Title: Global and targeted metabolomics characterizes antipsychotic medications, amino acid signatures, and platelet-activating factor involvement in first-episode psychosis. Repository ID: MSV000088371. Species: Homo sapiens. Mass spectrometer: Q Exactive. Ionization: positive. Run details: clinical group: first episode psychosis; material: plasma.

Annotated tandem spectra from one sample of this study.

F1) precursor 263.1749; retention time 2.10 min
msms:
- [53.0025, 4]
- [53.0386, 4]
- [55.0545, 49, "C4H7+"]
- [65.0385, 4, "C5H5+"]
- [74.0559, 4]
- [83.0854, 17, "C6H11+"]
- [102.9107, 4]
- [138.0549, 100, "C7H8NO2+"]
- [220.1326, 24, "C13H18NO2+ (C2H5N lost)"]
- [263.1750, 57, "precursor"]
ID: Tentative composition C15H23N2O2+.

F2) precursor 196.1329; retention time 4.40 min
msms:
- [55.0546, 100, "C4H7+"]
- [67.0543, 71, "C5H7+"]
- [69.0701, 35, "C5H9+"]
- [79.0541, 34, "C6H7+"]
- [81.0700, 49, "C6H9+"]
- [84.0443, 43, "C4H6NO+"]
- [91.0542, 26, "C7H7+"]
- [95.0855, 65, "C7H11+"]
- [120.0807, 61, "C8H10N+ (C3H8O2 lost)"]
- [196.1331, 71, "precursor"]
ID: The ion is C11H18NO2+.

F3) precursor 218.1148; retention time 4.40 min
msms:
- [50.0155, 58, "C4H2+•"]
- [51.0233, 84, "C4H3+"]
- [53.0390, 57, "C4H5+"]
- [56.9651, 24]
- [95.0491, 100, "C6H7O+"]
- [96.0524, 44]
- [141.0005, 36]
- [143.9993, 24]
- [194.9436, 25]
- [218.1153, 56, "precursor"]
ID: The ion is C11H17NNaO2+. This ion alone may not settle the call.

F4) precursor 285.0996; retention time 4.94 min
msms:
- [56.9651, 7]
- [87.0198, 6, "C2H3N2O2+"]
- [198.0321, 8, "C10H9KNO+ (C4H9NO lost)"]
- [226.0263, 65, "C11H9KNO2+ (C3H9N lost)"]
- [236.8153, 7]
- [285.0999, 100, "precursor"]
ID: The ion is C14H18KN2O2+. This ion alone may not settle the call.

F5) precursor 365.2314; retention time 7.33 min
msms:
- [53.0390, 16, "C4H5+"]
- [65.0387, 26, "C5H5+"]
- [67.0543, 19, "C5H7+"]
- [79.0542, 21, "C6H7+"]
- [91.0541, 47, "C7H7+"]
- [95.0492, 30, "C6H7O+"]
- [329.2112, 50, "C21H29O3+ (2 H2O lost)"]
- [347.2217, 100, "C21H31O4+ (H2O lost)"]
- [348.2248, 22]
- [365.2316, 36, "precursor"]
ID: The ion is C21H33O5+. Class: Steroids and steroid derivatives.

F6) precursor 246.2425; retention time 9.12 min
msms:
- [53.0026, 2]
- [57.0701, 21, "C4H9+"]
- [58.0653, 2, "C3H8N+"]
- [70.0652, 25, "C4H8N+"]
- [71.0853, 1, "C5H11+"]
- [88.0756, 22, "C4H10NO+"]
- [102.0913, 6, "C5H12NO+"]
- [106.0863, 7, "C4H12NO2+"]
- [124.0867, 4]
- [246.2427, 100, "precursor"]
ID: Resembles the [M+H]+ spectrum of Lauryldiethanolamine (CCCCCCCCCCCCN(CCO)CCO, m/z 274.2741); the precursor differs by -C2H4. Ion C14H32NO2+, neutral C14H31NO2. Suggests C2H4 fewer (chain two carbons shorter).

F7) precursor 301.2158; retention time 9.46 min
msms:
- [51.0233, 21, "C4H3+"]
- [53.0389, 18, "C4H5+"]
- [79.0542, 22, "C6H7+"]
- [91.0542, 26, "C7H7+"]
- [93.0699, 18, "C7H9+"]
- [95.0855, 18, "C7H11+"]
- [121.1010, 100, "C9H13+"]
- [147.1167, 22, "C11H15+"]
- [255.2118, 23]
- [301.2165, 44, "precursor"]
ID: The ion is C20H29O2+.

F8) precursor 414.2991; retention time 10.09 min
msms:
- [55.0545, 22, "C4H7+"]
- [67.0544, 22, "C5H7+"]
- [76.0394, 32, "C2H6NO2+"]
- [79.0541, 17, "C6H7+"]
- [81.0698, 18, "C6H9+"]
- [91.0542, 31, "C7H7+"]
- [105.0698, 15, "C8H9+"]
- [158.0809, 7, "C7H12NO3+"]
- [215.1800, 8, "C16H23+"]
- [414.2999, 100, "precursor"]
ID: Glycoursodeoxycholic acid, CC(CCC(=O)NCC(=O)O)C1CCC2C3C(O)CC4CC(O)CCC4(C)C3CCC12C or a close isomer (C26H43NO5, [M+H-2H2O]+). Class: Steroids and steroid derivatives.
Candidates, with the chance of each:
- Glycoursodeoxycholic acid, CC(CCC(=O)NCC(=O)O)C1CCC2C3C(O)CC4CC(O)CCC4(C)C3CCC12C as [M+H-2H2O]+: 0.28
- glycodeoxycholic acid, CC(CCC(=O)NCC(=O)O)C1CCC2C3CCC4CC(O)CCC4(C)C3CC(O)C12C as [M+H-2H2O]+: 0.07
- Glycohyodeoxycholic acid, CC(CCC(=O)NCC(=O)O)C1CCC2C3CC(O)C4CC(O)CCC4(C)C3CCC12C as [M+H-2H2O]+: 0.07
- CC(CCC(=O)NCC(=O)O)C1CCC2C3CC=C4CC(O)CCC4(C)C3CCC12C as [M+H-H2O]+: 0.04
- not listed: 0.54

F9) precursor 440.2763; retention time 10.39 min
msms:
- [56.0497, 11, "C3H6N+"]
- [58.0654, 9, "C3H8N+"]
- [60.0810, 20, "C3H10N+"]
- [71.0729, 34]
- [86.0963, 34, "C5H12N+"]
- [98.9841, 23, "H4O4P+"]
- [104.1068, 100, "C5H14NO+"]
- [124.9999, 5, "C2H6O4P+"]
- [184.0733, 70, "C5H15NO4P+"]
- [440.2772, 58, "precursor"]
ID: Fragments are those of a lysophosphatidylcholine. Mass fits LPC 12:0, C20H42NO7P, as [M+H]+.

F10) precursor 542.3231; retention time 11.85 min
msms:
- [56.0498, 10, "C3H6N+"]
- [60.0810, 30, "C3H10N+"]
- [71.0730, 30]
- [86.0963, 41, "C5H12N+"]
- [91.0542, 6, "C7H7+"]
- [98.9841, 25]
- [104.1069, 100, "C5H14NO+"]
- [124.9999, 16]
- [184.0732, 90]
- [542.3246, 44, "precursor"]
ID: The ion is C26H50NNaO7P+. This ion alone may not settle the call.

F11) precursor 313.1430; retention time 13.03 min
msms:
- [63.0233, 2]
- [65.0387, 19, "C5H5+"]
- [91.0542, 100, "C7H7+"]
- [92.0576, 5]
- [149.0234, 30, "C8H5O3+"]
ID: The ion is C19H21O4+.
